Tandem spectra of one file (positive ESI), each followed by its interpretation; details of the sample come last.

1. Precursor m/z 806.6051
387.2894 100 C25H39O3+
361.2739 29 C23H37O3+
184.0732 26 C5H15NO4P+
420.3237 23 C22H47NO4P+
322.3470 15 C22H44N+
446.3387 13 C24H49NO4P+
119.0855 13 C9H11+
95.0853 11 C7H11+
91.0539 10 C7H7+
133.1012 10 C10H13+
415.3202 10 C27H43O3+
105.0697 10 C8H9+
93.0696 10 C7H9+
121.1011 9 C9H13+
131.0854 9 C10H11+
348.3624 8 C24H46N+
107.0853 8 C8H11+
203.1795 7 C15H23+
Identity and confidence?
The ion is C47H85NO7P+. Likely class: Glycerophospholipids. Confidence 0.99. Observed at 23.2 min.

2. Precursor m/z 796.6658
264.2688 100 C18H34N+
252.2687 19 C17H34N+
184.0734 14
616.6028 11 C41H78NO2+
282.2792 9 C18H36NO+
250.2532 8 C17H32N+
618.6184 8 C41H80NO2+
604.6028 3
634.6132 3
370.3684 2
What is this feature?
HexCer 18:1;O2/23:1, C47H89NO8, [M+H]+; hexosylceramide by its class-specific fragments. Double-bond positions are not determined. Observed at 23.8 min.

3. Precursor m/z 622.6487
268.2997 100 C18H38N+
604.6390 45 C41H82NO+ (H2O lost)
354.3728 30 C23H48NO+
286.3104 13 C18H40NO+
What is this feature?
C41H84NO2+; most likely C41H83NO2 as [M+H]+. No structure assigned. Likely class: Fatty Acyls. Confidence 0.99. Observed at 25.6 min.
Ranked candidates for C41H83NO2 [M+H]+: CCCCCCCCCCCCCCCCCCCCCCC(=O)NC(C)C(O)CCCCCCCCCCCCCCC (in silico) (19%) | other (81%)

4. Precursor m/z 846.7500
575.5045 100 C37H67O4+
547.4629 61
829.6727 37
524.4950 9
573.5147 8
577.4944 7
525.4680 7
579.4926 7
578.4968 7
549.5383 5
523.5026 3
572.5037 3
601.5114 3
811.7407 3
603.5030 2
Annotation?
Best ion formula, uncertain: C53H100NO6+. Observed at 27.1 min.

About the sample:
Source: Homo sapiens
Mass spectrometer: LTQ Velos ETD
Sample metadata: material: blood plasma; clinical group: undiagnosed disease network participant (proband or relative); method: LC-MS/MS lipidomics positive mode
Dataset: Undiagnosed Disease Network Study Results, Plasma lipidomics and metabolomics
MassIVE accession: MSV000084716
